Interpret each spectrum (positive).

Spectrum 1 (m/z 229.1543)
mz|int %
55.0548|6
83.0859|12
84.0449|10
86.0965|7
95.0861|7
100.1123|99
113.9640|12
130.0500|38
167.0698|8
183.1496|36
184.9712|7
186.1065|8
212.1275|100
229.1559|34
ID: Likely formula C11H20N2O3 ([M+H]+, ion C11H21N2O3+). Class: Carboxylic acids and derivatives. Estimated probability 0.97. RT = 4.1 min.
Peak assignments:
  m/z 229.1559 C11H21N2O3+ (precursor)
  m/z 212.1275 C11H18NO3+ (NH3 lost)
  m/z 183.1496 C10H19N2O+ (CH2O2 lost)
  m/z 130.0500 C5H8NO3+ (C6H13N lost)
  m/z 100.1123 C6H14N+ (C5H7NO3 lost)
  m/z 95.0861 C7H11+ (C4H10N2O3 lost)
  m/z 86.0965 C5H12N+ (C6H9NO3 lost)
  m/z 84.0449 C4H6NO+ (C7H15NO2 lost)
  m/z 83.0859 C6H11+ (C5H10N2O3 lost)
  m/z 55.0548 C4H7+ (C7H14N2O3 lost)
Candidates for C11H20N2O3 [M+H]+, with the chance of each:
  2-amino-5-(cyclohexylamino)-5-oxopentanoic acid, NC(CCC(=O)NC1CCCCC1)C(=O)O, p=49%
  something else, p=51%

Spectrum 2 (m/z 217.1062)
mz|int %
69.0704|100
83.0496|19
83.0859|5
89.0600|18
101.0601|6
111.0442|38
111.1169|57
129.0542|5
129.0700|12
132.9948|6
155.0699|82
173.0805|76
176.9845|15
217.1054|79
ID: No annotation. RT = 5.5 min

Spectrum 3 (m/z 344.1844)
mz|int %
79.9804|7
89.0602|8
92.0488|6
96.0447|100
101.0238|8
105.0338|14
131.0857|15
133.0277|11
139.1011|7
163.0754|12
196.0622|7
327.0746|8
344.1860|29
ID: Composition C20H26NO4+; not identified further. Estimated probability 0.99. RT = 5.1 min.
Peak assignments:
  m/z 344.1860 C20H26NO4+ (precursor)
  m/z 163.0754 C10H11O2+ (C10H15NO2 lost)
  m/z 133.0277 C8H5O2+
  m/z 131.0857 C10H11+
  m/z 105.0338 C7H5O+
  m/z 101.0238 C4H5O3+
  m/z 96.0447 C5H6NO+
  m/z 92.0488 C6H6N+

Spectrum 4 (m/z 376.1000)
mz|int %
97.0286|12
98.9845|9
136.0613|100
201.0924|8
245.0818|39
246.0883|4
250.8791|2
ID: Likely formula C12H18N5O7P ([M+H]+, ion C12H19N5O7P+). Class: Purine nucleotides. Estimated probability 0.93. RT = 2.3 min.
Peak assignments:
  m/z 246.0883 C10H17NO4P+ (C2H2N4O3 lost)
  m/z 97.0286 C5H5O2+
Candidates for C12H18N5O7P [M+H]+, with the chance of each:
  CCOP(=O)(O)OCC1OC(n2cnc3c(N)ncnc32)C(O)C1O, p=21%
  something else, p=79%

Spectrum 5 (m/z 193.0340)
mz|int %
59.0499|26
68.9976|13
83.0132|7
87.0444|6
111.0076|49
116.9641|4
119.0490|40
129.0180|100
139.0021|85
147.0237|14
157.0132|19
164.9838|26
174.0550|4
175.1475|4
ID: Tentative: Citric acid (C6H8O7, [M+H]+), O=C(O)CC(O)(CC(=O)O)C(=O)O, or a close isomer. Compound class: Carboxylic acids and derivatives. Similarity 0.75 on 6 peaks. RT = 3.1 min.
Peak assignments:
  m/z 157.0132 C6H5O5+ (2 H2O lost)
  m/z 129.0180 C5H5O4+ (CH2O2 + H2O lost)
  m/z 111.0076 C5H3O3+ (CH6O4 lost)
  m/z 68.9976 C3HO2+ (C3H8O5 lost)

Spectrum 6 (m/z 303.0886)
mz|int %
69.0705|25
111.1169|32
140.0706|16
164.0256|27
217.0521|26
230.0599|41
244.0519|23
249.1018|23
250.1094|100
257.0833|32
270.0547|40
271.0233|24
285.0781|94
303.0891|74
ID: Likely formula C16H15ClN2O2 ([M+H]+, ion C16H16ClN2O2+). Estimated probability 0.90. RT = 7.5 min.
Peak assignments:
  m/z 303.0891 C16H16ClN2O2+ (precursor)
  m/z 285.0781 C16H14ClN2O+ (H2O lost)
  m/z 270.0547 C15H11ClN2O+•
  m/z 257.0833 C15H14ClN2+ (CH2O2 lost)
  m/z 250.1094 C16H14N2O+•
  m/z 249.1018 C16H13N2O+ (H3ClO lost)
  m/z 244.0519 C14H11ClNO+ (C2H5NO lost)
  m/z 230.0599 C13H11ClN2+•
  m/z 217.0521 C12H10ClN2+ (C4H6O2 lost)
  m/z 164.0256 C9H7ClN+ (C7H9NO2 lost)
  m/z 140.0706 C7H10NO2+ (C9H6ClN lost)
  m/z 69.0705 C5H9+
Candidates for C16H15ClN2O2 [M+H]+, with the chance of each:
  8-Chlororugulovasine A, CNC1Cc2c[nH]c3c(Cl)ccc(c23)C12C=C(C)C(=O)O2, p=49%
  something else, p=51%

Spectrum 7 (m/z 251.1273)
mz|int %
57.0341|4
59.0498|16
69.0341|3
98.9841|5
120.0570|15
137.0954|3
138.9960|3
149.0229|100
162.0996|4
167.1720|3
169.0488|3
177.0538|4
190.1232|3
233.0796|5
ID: Likely formula C14H18O4 ([M+H]+, ion C14H19O4+). Class: Benzene and substituted derivatives. Estimated probability 0.98. RT = 3.1 min.
Peak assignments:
  m/z 177.0538 C10H9O3+ (C4H10O lost)
  m/z 149.0229 C8H5O3+ (C6H14O lost)
  m/z 120.0570 C8H8O+•
  m/z 59.0498 C3H7O+ (C11H12O3 lost)
Candidates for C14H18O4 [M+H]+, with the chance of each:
  Dipropyl phthalate, CCCOC(=O)c1ccccc1C(=O)OCCC, p=14%
  2-O-butyl 1-O-ethyl benzene-1,2-dicarboxylate, CCCCOC(=O)c1ccccc1C(=O)OCC, p=7%
  Diisopropyl phthalate, CC(C)OC(=O)c1ccccc1C(=O)OC(C)C, p=4%
  something else, p=75%

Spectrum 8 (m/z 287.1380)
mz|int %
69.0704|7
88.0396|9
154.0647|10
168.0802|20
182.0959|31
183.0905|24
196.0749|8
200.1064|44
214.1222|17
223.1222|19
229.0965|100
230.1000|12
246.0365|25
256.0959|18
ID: Likely formula C16H18N2O3 ([M+H]+, ion C16H19N2O3+). Estimated probability 0.99. RT = 7.5 min.
Peak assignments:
  m/z 256.0959 C15H14NO3+ (CH5N lost)
  m/z 229.0965 C13H13N2O2+ (C3H6O lost)
  m/z 223.1222 C15H15N2+ (CH2O2 + H2O lost)
  m/z 214.1222 C14H16NO+ (C2H3NO2 lost)
  m/z 200.1064 C13H14NO+ (C3H5NO2 lost)
  m/z 196.0749 C13H10NO+ (C3H9NO2 lost)
  m/z 182.0959 C13H12N+ (C3H7NO3 lost)
  m/z 168.0802 C12H10N+ (C4H9NO3 lost)
  m/z 154.0647 C11H8N+ (C5H11NO3 lost)
  m/z 88.0396 C3H6NO2+ (C13H13NO lost)
  m/z 69.0704 C5H9+

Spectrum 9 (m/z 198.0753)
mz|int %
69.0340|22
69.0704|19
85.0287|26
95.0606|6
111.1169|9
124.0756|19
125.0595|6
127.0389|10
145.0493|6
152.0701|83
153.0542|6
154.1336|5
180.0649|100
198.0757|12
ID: Likely formula C9H11NO4 ([M+H]+, ion C9H12NO4+). Estimated probability 0.85. RT = 2.3 min.
Peak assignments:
  m/z 198.0757 C9H12NO4+ (precursor)
  m/z 180.0649 C9H10NO3+ (H2O lost)
  m/z 153.0542 C8H9O3+ (CH3NO lost)
  m/z 152.0701 C8H10NO2+ (CH2O2 lost)
  m/z 145.0493 C6H9O4+ (C3H3N lost)
  m/z 127.0389 C6H7O3+ (C3H5NO lost)
  m/z 125.0595 C7H9O2+ (C2H3NO2 lost)
  m/z 124.0756 C7H10NO+ (C2H2O3 lost)
  m/z 85.0287 C4H5O2+ (C5H7NO2 lost)
  m/z 69.0704 C5H9+ (C4H3NO4 lost)
  m/z 69.0340 C4H5O+ (C5H7NO3 lost)

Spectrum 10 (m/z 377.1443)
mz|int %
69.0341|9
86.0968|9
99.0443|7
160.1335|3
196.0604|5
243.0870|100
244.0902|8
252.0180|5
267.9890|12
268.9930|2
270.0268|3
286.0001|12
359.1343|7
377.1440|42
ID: Tentative: Riboflavin (C17H20N4O6, [M+H]+), Cc1cc2nc3c(=O)[nH]c(=O)nc-3n(CC(O)C(O)C(O)CO)c2cc1C, or a close isomer. (Organoheterocyclic compounds / Pteridines and derivatives). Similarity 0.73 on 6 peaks. RT = 7.3 min.
Peak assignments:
  m/z 377.1440 C17H21N4O6+ (precursor)
  m/z 359.1343 C17H19N4O5+ (H2O lost)
  m/z 99.0443 C5H7O2+
  m/z 69.0341 C4H5O+

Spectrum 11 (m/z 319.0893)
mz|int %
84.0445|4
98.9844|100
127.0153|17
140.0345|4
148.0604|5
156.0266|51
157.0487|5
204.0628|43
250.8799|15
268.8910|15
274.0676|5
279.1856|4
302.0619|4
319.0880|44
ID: Composition C13H16N2NaO6+; not identified further. This ion alone may not settle the call. Estimated probability 0.91. RT = 2.4 min.
Peak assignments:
  m/z 319.0880 C13H16N2NaO6+ (precursor)
  m/z 274.0676 C12H13NNaO5+ (CH3NO lost)
  m/z 204.0628 C9H11NNaO3+ (C4H5NO3 lost)
  m/z 157.0487 C7H9O4+ (C6H7N2NaO2 lost)
  m/z 156.0266 C4H7NNaO4+ (C9H9NO2 lost)
  m/z 148.0604 C5H10NO4+ (C8H6NNaO2 lost)
  m/z 127.0153 C7H4NaO+ (C6H12N2O5 lost)

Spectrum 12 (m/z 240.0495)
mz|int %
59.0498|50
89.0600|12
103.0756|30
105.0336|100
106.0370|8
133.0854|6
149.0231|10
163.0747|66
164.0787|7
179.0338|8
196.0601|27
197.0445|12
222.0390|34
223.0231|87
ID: Composition C10H10NO6+; not identified further. Estimated probability 0.99. RT = 6.4 min.
Peak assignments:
  m/z 223.0231 C10H7O6+ (NH3 lost)
  m/z 222.0390 C10H8NO5+ (H2O lost)
  m/z 197.0445 C9H9O5+ (HNCO lost)
  m/z 196.0601 C9H10NO4+ (CO2 lost)
  m/z 179.0338 C9H7O4+ (CH3NO2 lost)
  m/z 149.0231 C8H5O3+ (C2H5NO3 lost)
  m/z 105.0336 C7H5O+ (C3H5NO5 lost)

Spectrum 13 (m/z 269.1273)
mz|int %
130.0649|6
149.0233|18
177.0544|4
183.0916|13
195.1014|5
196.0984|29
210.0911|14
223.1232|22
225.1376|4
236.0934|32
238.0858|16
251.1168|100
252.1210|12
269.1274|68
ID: Likely formula C16H16N2O2 ([M+H]+, ion C16H17N2O2+). Estimated probability 0.86. RT = 5.0 min.
Peak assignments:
  m/z 269.1274 C16H17N2O2+ (precursor)
  m/z 251.1168 C16H15N2O+ (H2O lost)
  m/z 238.0858 C15H12NO2+ (CH5N lost)
  m/z 236.0934 C15H12N2O+•
  m/z 223.1232 C15H15N2+ (CH2O2 lost)
  m/z 210.0911 C14H12NO+ (C2H5NO lost)
  m/z 196.0984 C13H12N2+•
  m/z 183.0916 C12H11N2+ (C4H6O2 lost)
  m/z 130.0649 C9H8N+ (C7H9NO2 lost)
Candidates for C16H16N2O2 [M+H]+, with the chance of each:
  Rugulovasine B, CNC1Cc2c[nH]c3cccc(c23)C12C=C(C)C(=O)O2, p=48%
  CC1=CC2(O)c3cccc4[nH]cc(c34)CC2N(C)C1=O, p=17%
  something else, p=35%

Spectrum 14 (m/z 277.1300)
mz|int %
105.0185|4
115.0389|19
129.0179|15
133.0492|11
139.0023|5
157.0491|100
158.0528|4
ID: Unknown. RT = 6.7 min

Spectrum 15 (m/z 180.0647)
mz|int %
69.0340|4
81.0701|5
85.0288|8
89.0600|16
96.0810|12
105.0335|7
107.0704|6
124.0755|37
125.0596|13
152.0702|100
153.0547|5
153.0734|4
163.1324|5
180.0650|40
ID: Composition C9H10NO3+; not identified further. Estimated probability 0.93. RT = 2.7 min.
Peak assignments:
  m/z 180.0650 C9H10NO3+ (precursor)
  m/z 153.0547 C8H9O3+ (HCN lost)
  m/z 152.0702 C8H10NO2+ (CO lost)
  m/z 125.0596 C7H9O2+ (C2HNO lost)
  m/z 124.0755 C7H10NO+ (C2O2 lost)
  m/z 105.0335 C7H5O+ (C2H5NO2 lost)
  m/z 96.0810 C6H10N+ (C3O3 lost)
  m/z 85.0288 C4H5O2+ (C5H5NO lost)
  m/z 81.0701 C6H9+ (C3HNO3 lost)
  m/z 69.0340 C4H5O+ (C5H5NO2 lost)

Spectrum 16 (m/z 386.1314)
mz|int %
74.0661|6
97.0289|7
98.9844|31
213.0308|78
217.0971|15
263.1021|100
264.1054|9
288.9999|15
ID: Not annotated. RT = 2.6 min

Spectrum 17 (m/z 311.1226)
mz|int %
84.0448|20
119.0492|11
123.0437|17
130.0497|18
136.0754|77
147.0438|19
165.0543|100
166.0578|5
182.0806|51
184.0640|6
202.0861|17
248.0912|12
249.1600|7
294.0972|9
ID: Glutamyltyrosine, C14H18N2O6, [M+H]+, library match (level 2). SMILES NC(CCC(O)=NC(Cc1ccc(O)cc1)C(=O)O)C(=O)O Isomers are not excluded. Belongs to Organic acids and derivatives / Carboxylic acids and derivatives. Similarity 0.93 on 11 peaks. RT = 2.5 min.
Peak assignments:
  m/z 294.0972 C14H16NO6+ (NH3 lost)
  m/z 248.0912 C13H14NO4+ (CH5NO2 lost)
  m/z 202.0861 C12H12NO2+ (C2H7NO4 lost)
  m/z 182.0806 C9H12NO3+ (C5H7NO3 lost)
  m/z 165.0543 C9H9O3+ (C5H10N2O3 lost)
  m/z 147.0438 C9H7O2+ (C5H12N2O4 lost)
  m/z 136.0754 C8H10NO+ tyrosine immonium
  m/z 130.0497 C5H8NO3+ (C9H11NO3 lost)
  m/z 123.0437 C7H7O2+ (C7H12N2O4 lost)
  m/z 119.0492 C8H7O+ (C6H12N2O5 lost)
  m/z 84.0448 C4H6NO+

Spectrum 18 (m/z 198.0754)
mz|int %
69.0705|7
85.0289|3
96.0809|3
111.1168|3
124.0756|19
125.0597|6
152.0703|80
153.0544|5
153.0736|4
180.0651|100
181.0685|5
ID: Likely formula C9H11NO4 ([M+H]+, ion C9H12NO4+). Estimated probability 0.86. RT = 3.2 min.
Peak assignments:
  m/z 180.0651 C9H10NO3+ (H2O lost)
  m/z 153.0544 C8H9O3+ (CH3NO lost)
  m/z 152.0703 C8H10NO2+ (CH2O2 lost)
  m/z 125.0597 C7H9O2+ (C2H3NO2 lost)
  m/z 124.0756 C7H10NO+ (C2H2O3 lost)
  m/z 69.0705 C5H9+ (C4H3NO4 lost)

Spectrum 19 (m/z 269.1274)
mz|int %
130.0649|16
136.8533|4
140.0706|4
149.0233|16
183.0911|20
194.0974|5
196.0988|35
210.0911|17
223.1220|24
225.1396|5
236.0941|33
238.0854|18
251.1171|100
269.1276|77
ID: Likely formula C16H16N2O2 ([M+H]+, ion C16H17N2O2+). Estimated probability 0.86. RT = 5.3 min.
Peak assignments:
  m/z 269.1276 C16H17N2O2+ (precursor)
  m/z 251.1171 C16H15N2O+ (H2O lost)
  m/z 238.0854 C15H12NO2+ (CH5N lost)
  m/z 236.0941 C15H12N2O+•
  m/z 225.1396 C15H17N2+ (CO2 lost)
  m/z 223.1220 C15H15N2+ (CH2O2 lost)
  m/z 210.0911 C14H12NO+ (C2H5NO lost)
  m/z 196.0988 C13H12N2+•
  m/z 183.0911 C12H11N2+ (C4H6O2 lost)
  m/z 140.0706 C7H10NO2+ (C9H7N lost)
  m/z 130.0649 C9H8N+ (C7H9NO2 lost)
Candidates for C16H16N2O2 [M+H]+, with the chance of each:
  Rugulovasine B, CNC1Cc2c[nH]c3cccc(c23)C12C=C(C)C(=O)O2, p=48%
  CC1=CC2(O)c3cccc4[nH]cc(c34)CC2N(C)C1=O, p=17%
  something else, p=35%

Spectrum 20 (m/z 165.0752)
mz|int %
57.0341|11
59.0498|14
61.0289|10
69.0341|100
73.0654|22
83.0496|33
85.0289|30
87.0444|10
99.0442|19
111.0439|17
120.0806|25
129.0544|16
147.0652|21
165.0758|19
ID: Tentative: Mannitol (C6H14O6, [M+H-H2O]+), OCC(O)C(O)C(O)C(O)CO, or a close isomer. (Organic oxygen compounds > Organooxygen compounds). RT = 2.8 min.
Peak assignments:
  m/z 165.0758 C6H13O5+ (precursor)
  m/z 147.0652 C6H11O4+ (H2O lost)
  m/z 129.0544 C6H9O3+ (2 H2O lost)
  m/z 111.0439 C6H7O2+ (3 H2O lost)
  m/z 99.0442 C5H7O2+ (CH6O3 lost)
  m/z 87.0444 C4H7O2+ (C2H6O3 lost)
  m/z 85.0289 C4H5O2+ (C2H8O3 lost)
  m/z 83.0496 C5H7O+ (CH6O4 lost)
  m/z 69.0341 C4H5O+ (C2H8O4 lost)
  m/z 61.0289 C2H5O2+ (C4H8O3 lost)
  m/z 57.0341 C3H5O+ (C3H8O4 lost)

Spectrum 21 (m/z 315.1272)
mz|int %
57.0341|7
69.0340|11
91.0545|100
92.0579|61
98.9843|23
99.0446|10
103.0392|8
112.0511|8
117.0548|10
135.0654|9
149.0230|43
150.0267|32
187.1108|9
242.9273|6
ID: Likely formula C11H22O10 ([M+H]+, ion C11H23O10+). Estimated probability 0.93. RT = 2.6 min.
Peak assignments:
  m/z 149.0230 C8H5O3+ (C3H18O7 lost)
  m/z 135.0654 C5H11O4+ (C6H12O6 lost)
  m/z 117.0548 C5H9O3+ (C6H14O7 lost)
  m/z 103.0392 C4H7O3+
  m/z 99.0446 C5H7O2+
  m/z 91.0545 C7H7+
  m/z 69.0340 C4H5O+
  m/z 57.0341 C3H5O+

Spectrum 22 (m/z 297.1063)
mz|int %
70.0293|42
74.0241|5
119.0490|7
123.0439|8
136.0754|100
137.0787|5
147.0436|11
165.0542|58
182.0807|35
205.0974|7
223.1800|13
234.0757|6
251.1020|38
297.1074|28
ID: Composition C13H17N2O6+; not identified further. Estimated probability 1.00. RT = 2.4 min.
Peak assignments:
  m/z 297.1074 C13H17N2O6+ (precursor)
  m/z 251.1020 C12H15N2O4+ (CH2O2 lost)
  m/z 234.0757 C12H12NO4+ (CH5NO2 lost)
  m/z 205.0974 C11H13N2O2+ (C2H4O4 lost)
  m/z 182.0807 C9H12NO3+ (C4H5NO3 lost)
  m/z 165.0542 C9H9O3+ (C4H8N2O3 lost)
  m/z 147.0436 C9H7O2+ (C4H10N2O4 lost)
  m/z 136.0754 C8H10NO+ (C5H7NO5 lost)
  m/z 123.0439 C7H7O2+ (C6H10N2O4 lost)
  m/z 119.0490 C8H7O+ (C5H10N2O5 lost)
  m/z 74.0241 C2H4NO2+
  m/z 70.0293 C3H4NO+

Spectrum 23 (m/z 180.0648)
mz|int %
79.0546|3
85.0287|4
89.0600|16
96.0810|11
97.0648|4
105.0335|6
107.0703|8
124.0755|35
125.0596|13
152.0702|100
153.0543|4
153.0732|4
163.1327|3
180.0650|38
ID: Composition C9H10NO3+; not identified further. Estimated probability 0.93. RT = 3.0 min.
Peak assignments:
  m/z 180.0650 C9H10NO3+ (precursor)
  m/z 152.0702 C8H10NO2+ (CO lost)
  m/z 125.0596 C7H9O2+ (C2HNO lost)
  m/z 124.0755 C7H10NO+ (C2O2 lost)
  m/z 105.0335 C7H5O+ (C2H5NO2 lost)
  m/z 96.0810 C6H10N+ (C3O3 lost)
  m/z 85.0287 C4H5O2+ (C5H5NO lost)

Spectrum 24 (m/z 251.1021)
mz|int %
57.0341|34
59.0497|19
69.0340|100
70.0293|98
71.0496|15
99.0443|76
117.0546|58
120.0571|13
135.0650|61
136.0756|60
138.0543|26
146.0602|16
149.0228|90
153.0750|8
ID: Composition C12H15N2O4+; not identified further. Estimated probability 0.98. RT = 2.2 min.
Peak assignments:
  m/z 149.0228 C8H5O3+ (C4H10N2O lost)
  m/z 146.0602 C9H8NO+ (C3H7NO3 lost)
  m/z 138.0543 C7H8NO2+ (C5H7NO2 lost)
  m/z 136.0756 C8H10NO+ (C4H5NO3 lost)
  m/z 135.0650 C5H11O4+ (C7H4N2 lost)
  m/z 120.0571 C8H8O+•
  m/z 117.0546 C5H9O3+ (C7H6N2O lost)
  m/z 99.0443 C5H7O2+ (C7H8N2O2 lost)
  m/z 71.0496 C4H7O+ (C8H8N2O3 lost)
  m/z 70.0293 C3H4NO+ (C9H11NO3 lost)
  m/z 69.0340 C4H5O+ (C8H10N2O3 lost)
  m/z 59.0497 C3H7O+ (C9H8N2O3 lost)
  m/z 57.0341 C3H5O+ (C9H10N2O3 lost)

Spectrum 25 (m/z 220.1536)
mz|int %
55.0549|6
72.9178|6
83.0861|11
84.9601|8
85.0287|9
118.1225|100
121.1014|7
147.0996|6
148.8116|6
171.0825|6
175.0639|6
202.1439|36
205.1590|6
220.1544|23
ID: Likely formula C10H21NO4 ([M+H]+, ion C10H22NO4+). Estimated probability 0.95. RT = 5.0 min.
Peak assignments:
  m/z 220.1544 C10H22NO4+ (precursor)
  m/z 202.1439 C10H20NO3+ (H2O lost)
  m/z 121.1014 C9H13+ (CH9NO4 lost)
  m/z 118.1225 C6H16NO+ (C4H6O3 lost)
  m/z 85.0287 C4H5O2+ (C6H17NO2 lost)
  m/z 83.0861 C6H11+ (C4H11NO4 lost)
  m/z 55.0549 C4H7+ (C6H15NO4 lost)

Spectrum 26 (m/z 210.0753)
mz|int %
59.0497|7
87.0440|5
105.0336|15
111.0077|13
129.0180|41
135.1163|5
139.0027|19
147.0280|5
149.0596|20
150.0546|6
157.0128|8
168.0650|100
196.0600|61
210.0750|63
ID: Composition C10H12NO4+; not identified further. Class: Pyridines and derivatives. Estimated probability 1.00. RT = 6.8 min.
Peak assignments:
  m/z 210.0750 C10H12NO4+ (precursor)
  m/z 196.0600 C9H10NO4+ (CH2 lost)
  m/z 168.0650 C8H10NO3+ (C2H2O lost)
  m/z 150.0546 C8H8NO2+ (C2H4O2 lost)
  m/z 149.0596 C9H9O2+ (CH3NO2 lost)
  m/z 129.0180 C5H5O4+ (C5H7N lost)
  m/z 111.0077 C5H3O3+ (C5H9NO lost)
  m/z 105.0336 C7H5O+ (C3H7NO3 lost)
  m/z 87.0440 C4H7O2+ (C6H5NO2 lost)
  m/z 59.0497 C3H7O+ (C7H5NO3 lost)

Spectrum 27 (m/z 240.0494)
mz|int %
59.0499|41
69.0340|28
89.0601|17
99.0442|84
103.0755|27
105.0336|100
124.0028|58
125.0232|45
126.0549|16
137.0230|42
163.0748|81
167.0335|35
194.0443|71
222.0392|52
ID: Likely formula C10H9NO6 ([M+H]+, ion C10H10NO6+). Estimated probability 0.94. RT = 4.3 min.
Peak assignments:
  m/z 222.0392 C10H8NO5+ (H2O lost)
  m/z 194.0443 C9H8NO4+ (CH2O2 lost)
  m/z 167.0335 C8H7O4+ (C2H3NO2 lost)
  m/z 137.0230 C7H5O3+ (C3H5NO3 lost)
  m/z 126.0549 C6H8NO2+ (C4H2O4 lost)
  m/z 125.0232 C6H5O3+ (C4H5NO3 lost)
  m/z 105.0336 C7H5O+ (C3H5NO5 lost)
  m/z 99.0442 C5H7O2+ (C5H3NO4 lost)
  m/z 69.0340 C4H5O+ (C6H5NO5 lost)

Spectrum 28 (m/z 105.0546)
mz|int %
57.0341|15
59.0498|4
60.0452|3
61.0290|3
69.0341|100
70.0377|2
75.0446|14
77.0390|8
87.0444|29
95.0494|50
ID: Likely formula C4H8O3 ([M+H]+, ion C4H9O3+). Estimated probability 0.96. RT = 2.3 min.
Peak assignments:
  m/z 87.0444 C4H7O2+ (H2O lost)
  m/z 75.0446 C3H7O2+ (CH2O lost)
  m/z 69.0341 C4H5O+ (2 H2O lost)
  m/z 57.0341 C3H5O+ (CH4O2 lost)

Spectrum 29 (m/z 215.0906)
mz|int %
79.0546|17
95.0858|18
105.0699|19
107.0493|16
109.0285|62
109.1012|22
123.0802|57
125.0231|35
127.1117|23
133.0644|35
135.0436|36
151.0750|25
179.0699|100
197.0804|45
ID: Likely formula C10H14O5 ([M+H]+, ion C10H15O5+). Estimated probability 0.98. RT = 7.2 min.
Peak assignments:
  m/z 197.0804 C10H13O4+ (H2O lost)
  m/z 179.0699 C10H11O3+ (2 H2O lost)
  m/z 151.0750 C9H11O2+ (CH2O2 + H2O lost)
  m/z 135.0436 C8H7O2+ (C2H8O3 lost)
  m/z 133.0644 C9H9O+ (CH6O4 lost)
  m/z 127.1117 C8H15O+ (C2O4 lost)
  m/z 125.0231 C6H5O3+ (C4H10O2 lost)
  m/z 123.0802 C8H11O+ (C2H4O4 lost)
  m/z 109.1012 C8H13+ (C2H2O5 lost)
  m/z 109.0285 C6H5O2+ (C4H10O3 lost)
  m/z 107.0493 C7H7O+ (C3H8O4 lost)
  m/z 105.0699 C8H9+ (C2H6O5 lost)
  m/z 95.0858 C7H11+ (C3H4O5 lost)
  m/z 79.0546 C6H7+ (C4H8O5 lost)

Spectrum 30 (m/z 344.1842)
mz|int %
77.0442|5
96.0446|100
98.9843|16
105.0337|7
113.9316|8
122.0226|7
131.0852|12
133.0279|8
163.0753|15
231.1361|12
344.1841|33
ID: Composition C20H26NO4+; not identified further. Estimated probability 0.99. RT = 5.4 min.
Peak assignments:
  m/z 344.1841 C20H26NO4+ (precursor)
  m/z 163.0753 C10H11O2+ (C10H15NO2 lost)
  m/z 133.0279 C8H5O2+
  m/z 131.0852 C10H11+
  m/z 122.0226 C6H4NO2+
  m/z 105.0337 C7H5O+
  m/z 96.0446 C5H6NO+

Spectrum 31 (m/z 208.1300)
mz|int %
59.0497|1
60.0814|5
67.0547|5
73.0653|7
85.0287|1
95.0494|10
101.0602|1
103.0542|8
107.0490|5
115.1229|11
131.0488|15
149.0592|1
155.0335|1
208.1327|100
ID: Composition C12H18NO2+; not identified further. Estimated probability 0.92. RT = 2.6 min.
Peak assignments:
  m/z 208.1327 C12H18NO2+ (precursor)
  m/z 149.0592 C9H9O2+ (C3H9N lost)
  m/z 131.0488 C9H7O+ (C3H11NO lost)
  m/z 107.0490 C7H7O+ (C5H11NO lost)
  m/z 103.0542 C8H7+ (C4H11NO2 lost)
  m/z 101.0602 C5H9O2+ (C7H9N lost)
  m/z 95.0494 C6H7O+ (C6H11NO lost)
  m/z 85.0287 C4H5O2+ (C8H13N lost)
  m/z 73.0653 C4H9O+ (C8H9NO lost)
  m/z 67.0547 C5H7+ (C7H11NO2 lost)
  m/z 60.0814 C3H10N+ (C9H8O2 lost)
  m/z 59.0497 C3H7O+ (C9H11NO lost)

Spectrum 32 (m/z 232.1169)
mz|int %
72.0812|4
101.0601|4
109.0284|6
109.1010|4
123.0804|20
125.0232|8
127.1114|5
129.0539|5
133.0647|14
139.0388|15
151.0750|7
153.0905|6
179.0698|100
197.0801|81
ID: Likely formula C10H14O5 ([M+NH4]+, ion C10H18NO5+). Estimated probability 0.99. RT = 7.2 min.
Peak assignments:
  m/z 197.0801 C10H13O4+ (H2O + NH3 lost)
  m/z 179.0698 C10H11O3+ (2 H2O + NH3 lost)
  m/z 153.0905 C9H13O2+ (CH5NO3 lost)
  m/z 151.0750 C9H11O2+ (CH7NO3 lost)
  m/z 139.0388 C7H7O3+ (C3H11NO2 lost)
  m/z 133.0647 C9H9O+ (CH9NO4 lost)
  m/z 129.0539 C6H9O3+ (C4H9NO2 lost)
  m/z 127.1114 C8H15O+ (C2H3NO4 lost)
  m/z 125.0232 C6H5O3+ (C4H13NO2 lost)
  m/z 123.0804 C8H11O+ (C2H7NO4 lost)
  m/z 109.1010 C8H13+ (C2H5NO5 lost)
  m/z 109.0284 C6H5O2+ (C4H13NO3 lost)
  m/z 101.0601 C5H9O2+ (C5H9NO3 lost)

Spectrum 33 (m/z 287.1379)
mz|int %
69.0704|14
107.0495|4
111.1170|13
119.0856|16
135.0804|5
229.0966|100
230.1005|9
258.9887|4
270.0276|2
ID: Composition C16H19N2O3+; not identified further. This ion alone may not settle the call. Estimated probability 0.91. RT = 7.1 min.
Peak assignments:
  m/z 229.0966 C13H13N2O2+ (C3H6O lost)
  m/z 135.0804 C9H11O+ (C7H8N2O2 lost)
  m/z 119.0856 C9H11+ (C7H8N2O3 lost)
  m/z 111.1170 C8H15+ (C8H4N2O3 lost)
  m/z 107.0495 C7H7O+ (C9H12N2O2 lost)
  m/z 69.0704 C5H9+

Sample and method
The study covers: Bacteria, Fungi
Instrument: Q Exactive Plus
Run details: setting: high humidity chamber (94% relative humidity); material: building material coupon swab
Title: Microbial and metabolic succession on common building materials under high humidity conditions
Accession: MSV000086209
